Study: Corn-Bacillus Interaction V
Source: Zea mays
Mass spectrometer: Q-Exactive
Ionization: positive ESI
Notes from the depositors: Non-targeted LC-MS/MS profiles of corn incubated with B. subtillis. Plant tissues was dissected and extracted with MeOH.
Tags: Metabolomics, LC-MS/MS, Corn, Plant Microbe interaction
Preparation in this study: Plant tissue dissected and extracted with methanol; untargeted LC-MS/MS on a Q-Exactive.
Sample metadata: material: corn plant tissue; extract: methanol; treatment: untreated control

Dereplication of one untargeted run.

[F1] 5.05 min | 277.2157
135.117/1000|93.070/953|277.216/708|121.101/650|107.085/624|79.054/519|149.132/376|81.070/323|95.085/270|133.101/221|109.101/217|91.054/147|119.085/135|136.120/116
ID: Composition C18H29O2+; not identified further. Estimated probability 1.00.
Peaks:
- m/z 79.054 C6H7+
- m/z 81.070 C6H9+
- m/z 91.054 C7H7+
- m/z 93.070 C7H9+
- m/z 95.085 C7H11+
- m/z 107.085 C8H11+
- m/z 109.101 C8H13+
- m/z 119.085 C9H11+
- m/z 133.101 C10H13+
- m/z 135.117 C10H15+
- m/z 149.132 C11H17+
- m/z 277.216 precursor

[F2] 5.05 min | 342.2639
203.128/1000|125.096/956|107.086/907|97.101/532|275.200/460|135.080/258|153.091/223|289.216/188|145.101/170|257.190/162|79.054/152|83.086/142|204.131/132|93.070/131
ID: C19H36NO4+; most likely C19H32O4 as [M+NH4]+. No structure assigned. Estimated probability 0.98.
Peaks:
- m/z 79.054 C6H7+
- m/z 83.086 C6H11+
- m/z 93.070 C7H9+
- m/z 97.101 C7H13+
- m/z 107.086 C8H11+
- m/z 125.096 C8H13O+
- m/z 135.080 C9H11O+
- m/z 145.101 C11H13+
- m/z 153.091 C9H13O2+
- m/z 203.128 C10H19O4+
- m/z 257.190 C18H25O+ (CH11NO3 lost)
- m/z 275.200 C18H27O2+ (CH9NO2 lost)
- m/z 289.216 C19H29O2+ (2 H2O + NH3 lost)

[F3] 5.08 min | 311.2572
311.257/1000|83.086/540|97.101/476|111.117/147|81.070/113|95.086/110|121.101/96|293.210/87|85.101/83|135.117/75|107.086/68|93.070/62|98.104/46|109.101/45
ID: Composition C19H35O3+; not identified further. Likely class: Glycerolipids. Estimated probability 1.00.
Peaks:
- m/z 81.070 C6H9+
- m/z 83.086 C6H11+
- m/z 85.101 C6H13+
- m/z 93.070 C7H9+
- m/z 95.086 C7H11+
- m/z 97.101 C7H13+
- m/z 107.086 C8H11+
- m/z 109.101 C8H13+
- m/z 111.117 C8H15+
- m/z 135.117 C10H15+
- m/z 311.257 precursor

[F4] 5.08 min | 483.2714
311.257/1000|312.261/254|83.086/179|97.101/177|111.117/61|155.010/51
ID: C22H44O9P+; most likely C22H43O9P as [M+H]+. No structure assigned. Likely class: Glycerophospholipids. Estimated probability 0.97.
Peaks:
- m/z 83.086 C6H11+
- m/z 97.101 C7H13+
- m/z 111.117 C8H15+
- m/z 155.010 C3H8O5P+
- m/z 311.257 C19H35O3+

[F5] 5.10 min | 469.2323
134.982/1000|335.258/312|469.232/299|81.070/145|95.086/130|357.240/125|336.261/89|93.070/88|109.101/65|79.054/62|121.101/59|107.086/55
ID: C22H39NaO7P+; most likely C22H39O7P as [M+Na]+. No structure assigned. Estimated probability 0.98.
Peaks:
- m/z 79.054 C6H7+
- m/z 81.070 C6H9+
- m/z 93.070 C7H9+
- m/z 95.086 C7H11+
- m/z 107.086 C8H11+
- m/z 109.101 C8H13+
- m/z 134.982 CH5NaO4P+
- m/z 469.232 precursor

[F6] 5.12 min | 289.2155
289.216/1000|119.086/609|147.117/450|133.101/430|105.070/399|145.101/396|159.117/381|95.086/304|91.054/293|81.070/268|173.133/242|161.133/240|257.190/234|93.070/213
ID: Composition C19H29O2+; not identified further. Estimated probability 1.00.
Peaks:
- m/z 81.070 C6H9+
- m/z 91.054 C7H7+
- m/z 93.070 C7H9+
- m/z 95.086 C7H11+
- m/z 105.070 C8H9+
- m/z 119.086 C9H11+
- m/z 133.101 C10H13+
- m/z 145.101 C11H13+
- m/z 147.117 C11H15+
- m/z 159.117 C12H15+
- m/z 161.133 C12H17+
- m/z 173.133 C13H17+
- m/z 257.190 C18H25O+ (CH4O lost)
- m/z 289.216 precursor

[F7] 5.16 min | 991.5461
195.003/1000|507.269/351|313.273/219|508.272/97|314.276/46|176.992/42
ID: Composition C44H90NaO18P2+; not identified further. Likely class: Glycerophospholipids. Estimated probability 0.91.
Peaks:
- m/z 176.992 C3H7NaO5P+
- m/z 195.003 C3H9NaO6P+
- m/z 313.273 C19H37O3+

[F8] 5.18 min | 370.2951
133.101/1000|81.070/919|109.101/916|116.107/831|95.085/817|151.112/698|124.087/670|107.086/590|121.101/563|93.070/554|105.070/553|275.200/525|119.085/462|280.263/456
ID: Composition C21H40NO4+; not identified further. Estimated probability 0.98.
Peaks:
- m/z 81.070 C6H9+
- m/z 93.070 C7H9+
- m/z 95.085 C7H11+
- m/z 105.070 C8H9+
- m/z 107.086 C8H11+
- m/z 109.101 C8H13+
- m/z 119.085 C9H11+
- m/z 133.101 C10H13+
- m/z 151.112 C10H15O+
- m/z 275.200 C18H27O2+ (C3H13NO2 lost)
- m/z 280.263 C18H34NO+ (C3H6O3 lost)

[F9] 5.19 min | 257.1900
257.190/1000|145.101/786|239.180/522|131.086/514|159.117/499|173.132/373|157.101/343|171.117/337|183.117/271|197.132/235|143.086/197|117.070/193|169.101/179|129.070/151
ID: Composition C18H25O+; not identified further. Estimated probability 1.00.
Peaks:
- m/z 117.070 C9H9+
- m/z 129.070 C10H9+
- m/z 131.086 C10H11+
- m/z 143.086 C11H11+
- m/z 145.101 C11H13+
- m/z 157.101 C12H13+
- m/z 159.117 C12H15+ (C6H10O lost)
- m/z 169.101 C13H13+ (C5H12O lost)
- m/z 171.117 C13H15+ (C5H10O lost)
- m/z 173.132 C13H17+ (C5H8O lost)
- m/z 183.117 C14H15+ (C4H10O lost)
- m/z 197.132 C15H17+ (C3H8O lost)
- m/z 239.180 C18H23+ (H2O lost)
- m/z 257.190 precursor

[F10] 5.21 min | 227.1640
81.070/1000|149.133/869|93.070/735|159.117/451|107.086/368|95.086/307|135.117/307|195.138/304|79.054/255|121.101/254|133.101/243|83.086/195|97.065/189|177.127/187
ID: Composition C13H23O3+; not identified further. Estimated probability 1.00.
Peaks:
- m/z 79.054 C6H7+
- m/z 81.070 C6H9+
- m/z 83.086 C6H11+
- m/z 93.070 C7H9+
- m/z 95.086 C7H11+
- m/z 97.065 C6H9O+
- m/z 107.086 C8H11+
- m/z 133.101 C10H13+ (C3H10O3 lost)
- m/z 135.117 C10H15+ (C3H8O3 lost)
- m/z 149.133 C11H17+ (C2H6O3 lost)
- m/z 159.117 C12H15+ (CH8O3 lost)
- m/z 177.127 C12H17O+ (CH6O2 lost)
- m/z 195.138 C12H19O2+ (CH4O lost)

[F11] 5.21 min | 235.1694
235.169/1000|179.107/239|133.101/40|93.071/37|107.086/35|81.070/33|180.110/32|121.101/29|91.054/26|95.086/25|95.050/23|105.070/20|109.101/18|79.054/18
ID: Composition C15H23O2+; not identified further. Estimated probability 1.00.
Peaks:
- m/z 79.054 C6H7+
- m/z 81.070 C6H9+
- m/z 91.054 C7H7+
- m/z 93.071 C7H9+
- m/z 95.050 C6H7O+
- m/z 95.086 C7H11+
- m/z 105.070 C8H9+
- m/z 107.086 C8H11+
- m/z 109.101 C8H13+
- m/z 133.101 C10H13+
- m/z 179.107 C11H15O2+ (C4H8 lost)
- m/z 235.169 precursor

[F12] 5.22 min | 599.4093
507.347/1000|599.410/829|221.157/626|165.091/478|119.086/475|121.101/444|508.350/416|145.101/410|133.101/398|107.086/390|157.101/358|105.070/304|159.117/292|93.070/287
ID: Composition C40H55O4+; not identified further. Likely class: Prenol lipids. Estimated probability 0.99.
Peaks:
- m/z 93.070 C7H9+
- m/z 105.070 C8H9+
- m/z 107.086 C8H11+
- m/z 119.086 C9H11+
- m/z 133.101 C10H13+
- m/z 145.101 C11H13+
- m/z 157.101 C12H13+
- m/z 159.117 C12H15+
- m/z 165.091 C10H13O2+
- m/z 507.347 C33H47O4+ (C7H8 lost)
- m/z 599.410 precursor

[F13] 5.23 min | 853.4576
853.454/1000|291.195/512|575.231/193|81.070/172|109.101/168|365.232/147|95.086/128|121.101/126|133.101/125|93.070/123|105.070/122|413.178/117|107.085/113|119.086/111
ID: C42H70NaO16+; most likely C42H70O16 as [M+Na]+. No structure assigned. Another ion of the same compound would help confirm this. Estimated probability 0.92.
Peaks:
- m/z 81.070 C6H9+
- m/z 93.070 C7H9+
- m/z 95.086 C7H11+
- m/z 105.070 C8H9+
- m/z 107.085 C8H11+
- m/z 109.101 C8H13+
- m/z 119.086 C9H11+
- m/z 133.101 C10H13+
- m/z 291.195 C18H27O3+
- m/z 853.454 precursor

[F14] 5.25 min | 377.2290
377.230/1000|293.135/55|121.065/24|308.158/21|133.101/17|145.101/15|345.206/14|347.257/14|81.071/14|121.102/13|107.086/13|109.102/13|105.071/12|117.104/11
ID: C20H34NaO5+; most likely C20H34O5 as [M+Na]+. No structure assigned. Estimated probability 0.98.
Peaks:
- m/z 81.071 C6H9+
- m/z 105.071 C8H9+
- m/z 107.086 C8H11+
- m/z 109.102 C8H13+
- m/z 121.065 C8H9O+
- m/z 133.101 C10H13+
- m/z 145.101 C11H13+
- m/z 293.135 C14H22NaO5+ (C6H12 lost)
- m/z 345.206 C19H30NaO4+ (CH4O lost)
- m/z 377.230 precursor

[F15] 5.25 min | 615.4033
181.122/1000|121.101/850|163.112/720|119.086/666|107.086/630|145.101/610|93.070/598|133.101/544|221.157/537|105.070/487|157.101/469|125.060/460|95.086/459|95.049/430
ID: Best ion formula, uncertain: C40H55O5+. Estimated probability 0.68.
Peaks:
- m/z 93.070 C7H9+
- m/z 95.049 C6H7O+
- m/z 95.086 C7H11+
- m/z 105.070 C8H9+
- m/z 107.086 C8H11+
- m/z 119.086 C9H11+
- m/z 125.060 C7H9O2+
- m/z 133.101 C10H13+
- m/z 145.101 C11H13+
- m/z 157.101 C12H13+
- m/z 163.112 C11H15O+
- m/z 181.122 C11H17O2+

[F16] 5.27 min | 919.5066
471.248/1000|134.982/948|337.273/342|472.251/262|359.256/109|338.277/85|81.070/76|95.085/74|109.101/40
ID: Composition C44H82NaO14P2+; not identified further. Estimated probability 0.91.
Peaks:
- m/z 81.070 C6H9+
- m/z 95.085 C7H11+
- m/z 109.101 C8H13+
- m/z 134.982 CH5NaO4P+
- m/z 359.256 C21H36NaO3+

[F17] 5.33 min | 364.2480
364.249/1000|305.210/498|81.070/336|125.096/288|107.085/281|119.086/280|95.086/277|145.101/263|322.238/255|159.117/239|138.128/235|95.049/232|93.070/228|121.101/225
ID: Composition C21H34NO4+; not identified further. Estimated probability 0.93.
Peaks:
- m/z 81.070 C6H9+
- m/z 93.070 C7H9+
- m/z 95.049 C6H7O+
- m/z 95.086 C7H11+
- m/z 107.085 C8H11+
- m/z 119.086 C9H11+
- m/z 125.096 C8H13O+
- m/z 138.128 C9H16N+
- m/z 145.101 C11H13+
- m/z 159.117 C12H15+
- m/z 305.210 C19H29O3+ (C2H5NO lost)
- m/z 322.238 C19H32NO3+ (C2H2O lost)
- m/z 364.249 precursor

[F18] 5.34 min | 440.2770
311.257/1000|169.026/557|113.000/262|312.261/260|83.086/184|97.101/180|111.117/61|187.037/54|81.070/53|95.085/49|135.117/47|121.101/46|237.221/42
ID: C20H43NO7P+; most likely C20H39O7P as [M+NH4]+. No structure assigned. Likely class: Glycerophospholipids. Estimated probability 0.93.
Chance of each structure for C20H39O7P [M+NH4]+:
- 0.19 CCCCCCC=CCCCCCCCC(=O)OCC(O)COP(=O)(O)OC (in silico)
- 0.81 not listed
Peaks:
- m/z 81.070 C6H9+
- m/z 83.086 C6H11+
- m/z 95.085 C7H11+
- m/z 97.101 C7H13+
- m/z 111.117 C8H15+
- m/z 113.000 CH6O4P+
- m/z 135.117 C10H15+
- m/z 169.026 C4H10O5P+
- m/z 187.037 C4H12O6P+
- m/z 237.221 C16H29O+
- m/z 311.257 C19H35O3+

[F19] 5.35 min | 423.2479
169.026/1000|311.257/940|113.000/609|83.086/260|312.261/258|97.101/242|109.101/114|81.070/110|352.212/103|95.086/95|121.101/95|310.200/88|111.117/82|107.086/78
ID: C20H40O7P+; most likely C20H39O7P as [M+H]+. No structure assigned. Likely class: Glycerophospholipids. Estimated probability 0.93.
Chance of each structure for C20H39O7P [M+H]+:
- 0.18 CCCCCCC=CCCCCCCCC(=O)OCC(O)COP(=O)(O)OC (in silico)
- 0.82 not listed
Peaks:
- m/z 81.070 C6H9+
- m/z 83.086 C6H11+
- m/z 95.086 C7H11+
- m/z 97.101 C7H13+
- m/z 107.086 C8H11+
- m/z 109.101 C8H13+
- m/z 111.117 C8H15+
- m/z 113.000 CH6O4P+
- m/z 169.026 C4H10O5P+
- m/z 311.257 C19H35O3+

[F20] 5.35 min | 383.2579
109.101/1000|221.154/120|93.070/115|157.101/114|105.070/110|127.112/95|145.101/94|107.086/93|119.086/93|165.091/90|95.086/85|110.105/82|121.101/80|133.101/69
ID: C25H35O3+; most likely C25H34O3 as [M+H]+. No structure assigned. Estimated probability 0.89.
Peaks:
- m/z 93.070 C7H9+
- m/z 95.086 C7H11+
- m/z 105.070 C8H9+
- m/z 107.086 C8H11+
- m/z 109.101 C8H13+
- m/z 119.086 C9H11+
- m/z 127.112 C8H15O+
- m/z 133.101 C10H13+
- m/z 145.101 C11H13+
- m/z 157.101 C12H13+
- m/z 165.091 C10H13O2+
- m/z 221.154 C14H21O2+

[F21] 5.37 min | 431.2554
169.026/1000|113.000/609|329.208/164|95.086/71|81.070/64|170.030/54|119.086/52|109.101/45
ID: Composition C22H40O6P+; not identified further. Another ion of the same compound would help confirm this. Estimated probability 0.96.
Peaks:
- m/z 81.070 C6H9+
- m/z 95.086 C7H11+
- m/z 109.101 C8H13+
- m/z 113.000 CH6O4P+
- m/z 119.086 C9H11+
- m/z 169.026 C4H10O5P+
- m/z 329.208 C14H34O6P+

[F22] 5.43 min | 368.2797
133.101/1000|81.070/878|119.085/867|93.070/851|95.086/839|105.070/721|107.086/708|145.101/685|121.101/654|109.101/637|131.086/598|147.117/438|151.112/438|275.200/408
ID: C21H38NO4+; most likely C21H34O4 as [M+NH4]+. No structure assigned. Likely class: Prenol lipids. Estimated probability 0.95.
Peaks:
- m/z 81.070 C6H9+
- m/z 93.070 C7H9+
- m/z 95.086 C7H11+
- m/z 105.070 C8H9+
- m/z 107.086 C8H11+
- m/z 109.101 C8H13+
- m/z 119.085 C9H11+
- m/z 131.086 C10H11+
- m/z 133.101 C10H13+
- m/z 145.101 C11H13+
- m/z 147.117 C11H15+
- m/z 151.112 C10H15O+
- m/z 275.200 C18H27O2+ (C3H11NO2 lost)

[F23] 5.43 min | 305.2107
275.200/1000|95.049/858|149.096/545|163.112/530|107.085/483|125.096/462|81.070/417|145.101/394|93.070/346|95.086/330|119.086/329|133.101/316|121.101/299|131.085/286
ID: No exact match. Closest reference: FA 18:2;O3 ([M+H-2H2O]+ 293.2111), shifted by +12.0000 (+C). (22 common, 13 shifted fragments) Ion formula C19H29O3+. The scaffold is a hypothesis.
Peaks:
- m/z 81.070 C6H9+
- m/z 93.070 C7H9+
- m/z 95.049 C6H7O+
- m/z 95.086 C7H11+
- m/z 107.085 C8H11+
- m/z 119.086 C9H11+
- m/z 125.096 C8H13O+
- m/z 131.085 C10H11+
- m/z 133.101 C10H13+
- m/z 145.101 C11H13+
- m/z 149.096 C10H13O+
- m/z 163.112 C11H15O+
- m/z 275.200 C18H27O2+ (CH2O lost)

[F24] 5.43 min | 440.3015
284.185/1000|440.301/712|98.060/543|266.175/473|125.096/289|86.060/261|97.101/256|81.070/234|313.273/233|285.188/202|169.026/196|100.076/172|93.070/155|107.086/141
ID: Formula only (level 4): C24H41NO6, [M+H]+.
Peaks:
- m/z 81.070 C6H9+
- m/z 86.060 C4H8NO+
- m/z 93.070 C7H9+
- m/z 97.101 C7H13+
- m/z 98.060 C5H8NO+
- m/z 100.076 C5H10NO+
- m/z 107.086 C8H11+
- m/z 125.096 C8H13O+
- m/z 266.175 C15H24NO3+
- m/z 284.185 C15H26NO4+
- m/z 313.273 C19H37O3+
- m/z 440.301 precursor

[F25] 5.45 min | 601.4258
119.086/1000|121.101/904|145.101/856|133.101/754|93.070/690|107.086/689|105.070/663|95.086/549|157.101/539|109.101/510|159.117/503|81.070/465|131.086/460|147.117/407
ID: Composition C40H57O4+; not identified further. Likely class: Prenol lipids. Estimated probability 1.00.
Peaks:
- m/z 81.070 C6H9+
- m/z 93.070 C7H9+
- m/z 95.086 C7H11+
- m/z 105.070 C8H9+
- m/z 107.086 C8H11+
- m/z 109.101 C8H13+
- m/z 119.086 C9H11+
- m/z 131.086 C10H11+
- m/z 133.101 C10H13+
- m/z 145.101 C11H13+
- m/z 147.117 C11H15+
- m/z 157.101 C12H13+
- m/z 159.117 C12H15+

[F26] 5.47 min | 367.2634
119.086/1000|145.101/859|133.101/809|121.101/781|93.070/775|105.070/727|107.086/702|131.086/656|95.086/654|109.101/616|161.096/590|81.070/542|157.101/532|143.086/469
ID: Composition C25H35O2+; not identified further. Likely class: Prenol lipids. Estimated probability 0.99.
Chance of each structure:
- 0.19 CC(C=O)=CC=CC=C(C)C=CC=C(C)C=CC1C(C)=CC(O)CC1(C)C as [M+H]+
- 0.08 CC(C=O)=CC=CC=C(C)C=CC=C(C)C=CC1(O)C(C)(C)CCCC1(C)O as [M+H-H2O]+
- 0.73 not listed
Peaks:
- m/z 81.070 C6H9+
- m/z 93.070 C7H9+
- m/z 95.086 C7H11+
- m/z 105.070 C8H9+
- m/z 107.086 C8H11+
- m/z 109.101 C8H13+
- m/z 119.086 C9H11+
- m/z 131.086 C10H11+
- m/z 133.101 C10H13+
- m/z 143.086 C11H11+
- m/z 145.101 C11H13+
- m/z 157.101 C12H13+
- m/z 161.096 C11H13O+

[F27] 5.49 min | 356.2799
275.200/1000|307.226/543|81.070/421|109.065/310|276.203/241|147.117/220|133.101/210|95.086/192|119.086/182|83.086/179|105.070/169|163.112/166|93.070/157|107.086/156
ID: C20H38NO4+; most likely C20H34O4 as [M+NH4]+. No structure assigned. Estimated probability 0.93.
Peaks:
- m/z 81.070 C6H9+
- m/z 83.086 C6H11+
- m/z 93.070 C7H9+
- m/z 95.086 C7H11+
- m/z 105.070 C8H9+
- m/z 107.086 C8H11+
- m/z 109.065 C7H9O+
- m/z 119.086 C9H11+
- m/z 133.101 C10H13+
- m/z 147.117 C11H15+
- m/z 163.112 C11H15O+
- m/z 275.200 C18H27O2+ (C2H11NO2 lost)
- m/z 307.226 C19H31O3+ (CH7NO lost)

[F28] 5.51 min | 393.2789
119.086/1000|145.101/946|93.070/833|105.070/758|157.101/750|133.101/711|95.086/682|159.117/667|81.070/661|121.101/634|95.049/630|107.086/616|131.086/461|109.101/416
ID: C27H37O2+; most likely C27H36O2 as [M+H]+. No structure assigned. Likely class: Prenol lipids. Estimated probability 0.75.
Chance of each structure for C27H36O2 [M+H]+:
- 0.37 3-hydroxy-10'-apo-alpha-carotenal, CC(C=CC=O)=CC=CC=C(C)C=CC=C(C)C=CC1C(C)=CC(O)CC1(C)C
- 0.63 not listed
Peaks:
- m/z 81.070 C6H9+
- m/z 93.070 C7H9+
- m/z 95.049 C6H7O+
- m/z 95.086 C7H11+
- m/z 105.070 C8H9+
- m/z 107.086 C8H11+
- m/z 109.101 C8H13+
- m/z 119.086 C9H11+
- m/z 131.086 C10H11+
- m/z 133.101 C10H13+
- m/z 145.101 C11H13+
- m/z 157.101 C12H13+
- m/z 159.117 C12H15+

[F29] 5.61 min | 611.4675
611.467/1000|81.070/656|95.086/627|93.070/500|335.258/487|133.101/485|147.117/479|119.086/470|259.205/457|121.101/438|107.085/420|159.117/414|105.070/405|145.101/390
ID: Composition C39H63O5+; not identified further. Estimated probability 0.99.
Peaks:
- m/z 81.070 C6H9+
- m/z 93.070 C7H9+
- m/z 95.086 C7H11+
- m/z 105.070 C8H9+
- m/z 107.085 C8H11+
- m/z 119.086 C9H11+
- m/z 133.101 C10H13+
- m/z 145.101 C11H13+
- m/z 147.117 C11H15+
- m/z 159.117 C12H15+
- m/z 259.205 C18H27O+
- m/z 335.258 C21H35O3+
- m/z 611.467 precursor

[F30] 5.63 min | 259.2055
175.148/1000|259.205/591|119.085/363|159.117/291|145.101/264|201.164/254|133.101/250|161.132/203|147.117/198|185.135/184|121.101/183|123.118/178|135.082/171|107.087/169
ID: Composition C18H27O+; not identified further. Likely class: Prenol lipids. May be an in-source fragment. Estimated probability 1.00.
Peaks:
- m/z 119.085 C9H11+
- m/z 133.101 C10H13+
- m/z 145.101 C11H13+
- m/z 147.117 C11H15+
- m/z 159.117 C12H15+
- m/z 161.132 C12H17+ (C6H10O lost)
- m/z 175.148 C13H19+ (C5H8O lost)
- m/z 201.164 C15H21+ (C3H6O lost)
- m/z 259.205 precursor

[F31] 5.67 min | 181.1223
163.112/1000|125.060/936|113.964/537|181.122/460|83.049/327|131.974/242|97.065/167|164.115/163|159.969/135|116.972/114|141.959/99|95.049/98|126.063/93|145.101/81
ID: C11H17O2+; most likely C11H16O2 as [M+H]+. No structure assigned. Estimated probability 0.93.
Peaks:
- m/z 83.049 C5H7O+ (C6H10O lost)
- m/z 95.049 C6H7O+ (C5H10O lost)
- m/z 97.065 C6H9O+ (C5H8O lost)
- m/z 125.060 C7H9O2+ (C4H8 lost)
- m/z 145.101 C11H13+ (2 H2O lost)
- m/z 163.112 C11H15O+ (H2O lost)
- m/z 181.122 precursor

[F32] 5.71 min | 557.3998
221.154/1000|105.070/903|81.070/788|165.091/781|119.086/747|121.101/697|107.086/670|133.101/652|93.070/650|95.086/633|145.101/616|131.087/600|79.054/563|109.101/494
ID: Formula only (level 4): C38H52O3, [M+H]+.
Peaks:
- m/z 79.054 C6H7+
- m/z 81.070 C6H9+
- m/z 93.070 C7H9+
- m/z 95.086 C7H11+
- m/z 105.070 C8H9+
- m/z 107.086 C8H11+
- m/z 109.101 C8H13+
- m/z 119.086 C9H11+
- m/z 133.101 C10H13+
- m/z 145.101 C11H13+
- m/z 165.091 C10H13O2+
- m/z 221.154 C14H21O2+

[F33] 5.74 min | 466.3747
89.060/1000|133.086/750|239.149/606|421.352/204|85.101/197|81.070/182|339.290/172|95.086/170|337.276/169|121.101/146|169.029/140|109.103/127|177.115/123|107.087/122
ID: C24H52NO7+; most likely C24H48O7 as [M+NH4]+. No structure assigned. Estimated probability 0.90.
Peaks:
- m/z 81.070 C6H9+
- m/z 85.101 C6H13+
- m/z 95.086 C7H11+
- m/z 239.149 C10H23O6+
- m/z 337.276 C21H37O3+
- m/z 339.290 C21H39O3+
- m/z 421.352 C23H49O6+ (CH3NO lost)
